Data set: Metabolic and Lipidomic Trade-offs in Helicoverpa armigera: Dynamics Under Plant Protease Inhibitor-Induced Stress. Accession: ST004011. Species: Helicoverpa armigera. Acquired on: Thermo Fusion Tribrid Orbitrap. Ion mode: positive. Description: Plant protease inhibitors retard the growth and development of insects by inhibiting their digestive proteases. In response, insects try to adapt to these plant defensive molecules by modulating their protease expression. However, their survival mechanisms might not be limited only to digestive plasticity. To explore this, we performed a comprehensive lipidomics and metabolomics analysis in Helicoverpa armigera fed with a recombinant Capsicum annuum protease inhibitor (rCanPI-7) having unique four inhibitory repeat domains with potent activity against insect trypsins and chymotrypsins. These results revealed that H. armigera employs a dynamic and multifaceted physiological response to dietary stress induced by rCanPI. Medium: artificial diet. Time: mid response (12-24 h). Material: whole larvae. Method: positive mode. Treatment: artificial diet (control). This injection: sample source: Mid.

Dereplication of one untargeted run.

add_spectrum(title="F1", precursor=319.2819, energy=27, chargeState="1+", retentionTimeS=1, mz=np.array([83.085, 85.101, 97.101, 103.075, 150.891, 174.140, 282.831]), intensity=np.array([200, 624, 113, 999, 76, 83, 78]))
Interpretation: Ion C18H39O4+, likely [M+H]+ of C18H38O4; structure open. Likely class: Organooxygen compounds. Estimated probability 0.95.
Structure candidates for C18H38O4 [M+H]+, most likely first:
1-[2-[2-(2-methoxyethoxy)ethoxy]ethoxy]undecane, CCCCCCCCCCCOCCOCCOCCOC, p=0.11
other, p=0.89

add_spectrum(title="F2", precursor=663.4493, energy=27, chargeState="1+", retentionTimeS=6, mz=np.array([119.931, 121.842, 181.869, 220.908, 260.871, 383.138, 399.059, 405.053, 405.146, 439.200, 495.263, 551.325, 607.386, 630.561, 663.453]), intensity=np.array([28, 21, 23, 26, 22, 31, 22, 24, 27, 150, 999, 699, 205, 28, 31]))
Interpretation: Level 2: Tris(2,4-di-tert-butylphenyl)phosphate | C42H63O4P | [M+H]+ | CC(C)(C)c1ccc(OP(=O)(Oc2ccc(C(C)(C)C)cc2C(C)(C)C)Oc2ccc(C(C)(C)C)cc2C(C)(C)C)c(C(C)(C)C)c1. Class: Organic acids and derivatives / Organic phosphoric acids and derivatives.

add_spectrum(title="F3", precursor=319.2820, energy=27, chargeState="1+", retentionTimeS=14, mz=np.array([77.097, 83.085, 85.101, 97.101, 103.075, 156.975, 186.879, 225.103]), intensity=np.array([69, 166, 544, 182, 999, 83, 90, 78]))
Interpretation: Ion C18H39O4+, likely [M+H]+ of C18H38O4; structure open. Likely class: Organooxygen compounds. Estimated probability 0.94.
Structure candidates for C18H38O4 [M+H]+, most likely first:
1-[2-[2-(2-methoxyethoxy)ethoxy]ethoxy]undecane, CCCCCCCCCCCOCCOCCOCCOC, p=0.11
other, p=0.89

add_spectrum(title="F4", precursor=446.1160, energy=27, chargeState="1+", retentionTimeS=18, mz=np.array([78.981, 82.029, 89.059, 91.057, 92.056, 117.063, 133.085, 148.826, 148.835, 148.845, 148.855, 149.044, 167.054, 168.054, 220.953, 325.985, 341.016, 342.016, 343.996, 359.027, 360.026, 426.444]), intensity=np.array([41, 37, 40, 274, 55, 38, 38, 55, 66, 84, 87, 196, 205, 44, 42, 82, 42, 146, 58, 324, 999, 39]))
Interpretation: Not annotated.

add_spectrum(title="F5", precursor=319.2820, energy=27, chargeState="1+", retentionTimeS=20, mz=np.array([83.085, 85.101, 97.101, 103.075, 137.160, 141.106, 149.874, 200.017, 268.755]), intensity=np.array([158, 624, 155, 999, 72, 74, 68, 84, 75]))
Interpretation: Ion C18H39O4+, likely [M+H]+ of C18H38O4; structure open. Likely class: Organooxygen compounds. Estimated probability 0.94.
Structure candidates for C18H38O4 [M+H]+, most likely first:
1-[2-[2-(2-methoxyethoxy)ethoxy]ethoxy]undecane, CCCCCCCCCCCOCCOCCOCCOC, p=0.11
other, p=0.89

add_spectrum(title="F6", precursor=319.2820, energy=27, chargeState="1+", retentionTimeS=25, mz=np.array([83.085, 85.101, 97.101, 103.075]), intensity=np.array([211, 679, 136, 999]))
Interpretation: Ion C18H39O4+, likely [M+H]+ of C18H38O4; structure open. Likely class: Organooxygen compounds. Estimated probability 0.95.
Structure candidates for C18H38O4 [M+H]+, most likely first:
1-[2-[2-(2-methoxyethoxy)ethoxy]ethoxy]undecane, CCCCCCCCCCCOCCOCCOCCOC, p=0.11
other, p=0.89

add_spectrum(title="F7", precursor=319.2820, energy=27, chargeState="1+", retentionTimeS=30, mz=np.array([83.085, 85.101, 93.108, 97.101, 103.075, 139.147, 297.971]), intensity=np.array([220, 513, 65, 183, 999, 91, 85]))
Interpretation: Ion C18H39O4+, likely [M+H]+ of C18H38O4; structure open. Likely class: Organooxygen compounds. Estimated probability 0.95.
Structure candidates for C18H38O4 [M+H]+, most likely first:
1-[2-[2-(2-methoxyethoxy)ethoxy]ethoxy]undecane, CCCCCCCCCCCOCCOCCOCCOC, p=0.11
other, p=0.89

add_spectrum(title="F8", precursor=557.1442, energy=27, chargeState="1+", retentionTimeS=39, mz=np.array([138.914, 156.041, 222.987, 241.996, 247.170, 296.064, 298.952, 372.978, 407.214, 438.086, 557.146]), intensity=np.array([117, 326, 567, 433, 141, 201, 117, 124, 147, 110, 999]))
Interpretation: No annotation.

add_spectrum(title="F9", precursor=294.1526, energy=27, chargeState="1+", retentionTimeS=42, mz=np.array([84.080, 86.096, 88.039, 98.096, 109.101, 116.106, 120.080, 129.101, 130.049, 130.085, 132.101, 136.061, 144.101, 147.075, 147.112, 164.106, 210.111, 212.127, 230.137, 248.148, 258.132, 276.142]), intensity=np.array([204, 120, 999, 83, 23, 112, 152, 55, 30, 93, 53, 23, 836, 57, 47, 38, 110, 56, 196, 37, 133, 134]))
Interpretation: Ion C12H24NO7+, likely [M+H]+ of C12H23NO7; structure open. Likely class: Carboxylic acids and derivatives. Estimated probability 0.98.

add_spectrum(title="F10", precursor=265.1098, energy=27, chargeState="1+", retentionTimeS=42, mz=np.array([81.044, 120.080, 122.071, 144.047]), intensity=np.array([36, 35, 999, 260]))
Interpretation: Ion formula C12H17N4OS+; adduct and structure open. Likely class: Diazines. Estimated probability 1.00.

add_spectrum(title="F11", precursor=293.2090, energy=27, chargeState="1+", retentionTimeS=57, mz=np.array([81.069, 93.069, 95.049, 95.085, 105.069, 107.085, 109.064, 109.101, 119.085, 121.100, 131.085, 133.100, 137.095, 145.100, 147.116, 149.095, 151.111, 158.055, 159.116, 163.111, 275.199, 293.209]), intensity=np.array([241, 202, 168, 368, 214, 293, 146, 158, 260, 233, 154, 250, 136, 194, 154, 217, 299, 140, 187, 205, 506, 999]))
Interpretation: Ion formula C18H29O3+; adduct and structure open. Likely class: Fatty Acyls. Estimated probability 0.98.

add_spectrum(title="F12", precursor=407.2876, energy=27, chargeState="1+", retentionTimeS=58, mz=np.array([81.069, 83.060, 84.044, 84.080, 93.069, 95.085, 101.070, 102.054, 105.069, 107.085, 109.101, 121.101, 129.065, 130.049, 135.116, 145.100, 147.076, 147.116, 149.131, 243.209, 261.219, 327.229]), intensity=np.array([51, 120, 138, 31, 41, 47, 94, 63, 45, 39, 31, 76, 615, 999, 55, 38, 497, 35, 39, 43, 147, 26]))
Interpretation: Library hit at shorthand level: FA 18:3 amide of glutamine | C23H38N2O4 | [M+H]+. Compound class: N-acyl amide.

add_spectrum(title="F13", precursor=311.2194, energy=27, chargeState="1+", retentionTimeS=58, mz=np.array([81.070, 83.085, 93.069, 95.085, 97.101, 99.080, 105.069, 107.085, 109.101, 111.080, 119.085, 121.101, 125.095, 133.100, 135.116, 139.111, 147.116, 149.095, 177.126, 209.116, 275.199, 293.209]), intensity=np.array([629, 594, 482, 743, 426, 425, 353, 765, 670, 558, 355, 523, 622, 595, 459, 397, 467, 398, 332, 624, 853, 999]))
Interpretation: Ion formula C18H31O4+; adduct and structure open. Likely class: Fatty Acyls. Estimated probability 1.00.

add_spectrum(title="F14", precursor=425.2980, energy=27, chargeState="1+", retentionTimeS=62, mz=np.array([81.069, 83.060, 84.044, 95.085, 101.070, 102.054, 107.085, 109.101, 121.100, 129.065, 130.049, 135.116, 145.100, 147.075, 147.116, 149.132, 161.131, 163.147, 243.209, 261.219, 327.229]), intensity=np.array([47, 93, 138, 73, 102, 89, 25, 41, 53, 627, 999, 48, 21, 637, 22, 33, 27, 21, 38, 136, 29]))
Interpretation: Ion C23H41N2O5+, likely [M+H]+ of C23H40N2O5; structure open. Likely class: Carboxylic acids and derivatives. Estimated probability 0.90.

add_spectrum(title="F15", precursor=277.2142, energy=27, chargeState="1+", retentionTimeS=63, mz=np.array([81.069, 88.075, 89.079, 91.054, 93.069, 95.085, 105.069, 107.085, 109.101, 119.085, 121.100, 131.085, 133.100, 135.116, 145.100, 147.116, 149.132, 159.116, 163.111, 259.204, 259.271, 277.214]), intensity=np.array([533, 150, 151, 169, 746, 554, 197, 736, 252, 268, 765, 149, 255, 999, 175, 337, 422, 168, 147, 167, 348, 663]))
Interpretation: Ion formula C18H29O2+; adduct and structure open. Likely class: Fatty Acyls. Estimated probability 1.00.

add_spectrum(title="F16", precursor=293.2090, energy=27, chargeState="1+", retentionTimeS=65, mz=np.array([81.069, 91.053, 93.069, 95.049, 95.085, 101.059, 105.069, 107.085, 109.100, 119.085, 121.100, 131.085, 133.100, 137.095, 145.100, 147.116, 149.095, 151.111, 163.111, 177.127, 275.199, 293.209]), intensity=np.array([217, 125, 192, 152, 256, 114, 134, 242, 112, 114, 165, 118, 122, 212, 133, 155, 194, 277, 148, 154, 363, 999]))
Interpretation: Ion formula C18H29O3+; adduct and structure open. Estimated probability 1.00.

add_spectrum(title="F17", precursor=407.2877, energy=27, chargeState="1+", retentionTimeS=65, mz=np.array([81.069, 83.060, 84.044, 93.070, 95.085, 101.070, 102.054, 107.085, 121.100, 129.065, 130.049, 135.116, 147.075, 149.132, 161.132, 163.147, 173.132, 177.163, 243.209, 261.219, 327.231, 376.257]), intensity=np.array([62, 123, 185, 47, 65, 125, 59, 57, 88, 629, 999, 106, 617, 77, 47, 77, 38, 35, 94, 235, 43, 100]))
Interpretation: C23H38N2O4, seen as [M+H]+: FA 18:3 amide of glutamine. Class: N-acyl amide.

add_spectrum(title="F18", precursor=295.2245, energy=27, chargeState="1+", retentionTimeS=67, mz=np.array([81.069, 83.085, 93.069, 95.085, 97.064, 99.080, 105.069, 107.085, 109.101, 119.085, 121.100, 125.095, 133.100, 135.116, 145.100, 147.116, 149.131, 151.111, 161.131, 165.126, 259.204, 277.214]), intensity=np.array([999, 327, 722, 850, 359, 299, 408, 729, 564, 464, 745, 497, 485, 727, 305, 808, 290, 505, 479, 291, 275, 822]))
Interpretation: Best ion formula, uncertain: C18H31O3+. Estimated probability 0.80.

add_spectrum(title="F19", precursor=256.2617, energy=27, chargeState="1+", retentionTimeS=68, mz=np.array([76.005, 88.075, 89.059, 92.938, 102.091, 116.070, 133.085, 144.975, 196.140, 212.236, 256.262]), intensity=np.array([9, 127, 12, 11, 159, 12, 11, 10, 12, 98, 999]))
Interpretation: Ion formula C16H34NO+; adduct and structure open. Estimated probability 0.99.
Structure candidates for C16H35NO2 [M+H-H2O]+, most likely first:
Lauryldiethanolamine, CCCCCCCCCCCCN(CCO)CCO, p=0.22
other, p=0.78

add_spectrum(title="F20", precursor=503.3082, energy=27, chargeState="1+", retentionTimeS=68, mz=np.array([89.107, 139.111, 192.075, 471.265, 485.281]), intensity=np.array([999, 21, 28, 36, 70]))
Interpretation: Not annotated.

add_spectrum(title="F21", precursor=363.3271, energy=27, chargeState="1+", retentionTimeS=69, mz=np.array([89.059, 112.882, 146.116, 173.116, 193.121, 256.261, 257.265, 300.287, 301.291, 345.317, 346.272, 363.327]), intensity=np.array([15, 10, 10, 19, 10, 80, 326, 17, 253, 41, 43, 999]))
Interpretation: Not annotated.

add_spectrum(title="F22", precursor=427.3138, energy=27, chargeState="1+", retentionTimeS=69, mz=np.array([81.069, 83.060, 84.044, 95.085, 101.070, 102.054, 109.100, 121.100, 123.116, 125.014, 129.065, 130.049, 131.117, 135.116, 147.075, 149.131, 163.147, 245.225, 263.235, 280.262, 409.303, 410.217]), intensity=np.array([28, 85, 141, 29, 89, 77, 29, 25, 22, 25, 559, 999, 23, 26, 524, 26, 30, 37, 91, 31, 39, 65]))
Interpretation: Ion C23H43N2O5+, likely [M+H]+ of C23H42N2O5; structure open. Likely class: Carboxylic acids and derivatives. Estimated probability 0.95.

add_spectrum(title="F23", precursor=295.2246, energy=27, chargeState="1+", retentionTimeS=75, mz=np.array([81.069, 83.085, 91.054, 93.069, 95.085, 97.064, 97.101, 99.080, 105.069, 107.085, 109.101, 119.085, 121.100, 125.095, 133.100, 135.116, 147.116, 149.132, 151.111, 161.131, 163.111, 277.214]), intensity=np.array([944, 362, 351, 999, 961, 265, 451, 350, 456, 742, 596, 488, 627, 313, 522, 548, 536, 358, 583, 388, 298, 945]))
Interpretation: Ion formula C16H32NaO3+; adduct and structure open. Another ion of the same compound would help confirm this. Estimated probability 0.96.

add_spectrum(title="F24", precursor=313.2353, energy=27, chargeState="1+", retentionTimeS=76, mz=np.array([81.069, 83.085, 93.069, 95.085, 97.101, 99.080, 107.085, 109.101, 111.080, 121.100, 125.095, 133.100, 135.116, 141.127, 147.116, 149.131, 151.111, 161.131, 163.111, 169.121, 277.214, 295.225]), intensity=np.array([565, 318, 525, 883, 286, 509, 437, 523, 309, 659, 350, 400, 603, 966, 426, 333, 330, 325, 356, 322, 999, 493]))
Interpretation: Ion formula C18H33O4+; adduct and structure open. Another ion of the same compound would help confirm this. Estimated probability 0.95.

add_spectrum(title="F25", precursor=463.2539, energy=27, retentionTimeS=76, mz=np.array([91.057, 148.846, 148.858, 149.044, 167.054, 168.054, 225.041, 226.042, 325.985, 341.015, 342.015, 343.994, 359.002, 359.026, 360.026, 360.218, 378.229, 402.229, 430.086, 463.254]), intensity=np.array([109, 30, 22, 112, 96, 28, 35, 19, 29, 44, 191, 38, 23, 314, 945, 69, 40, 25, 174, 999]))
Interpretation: Not annotated.
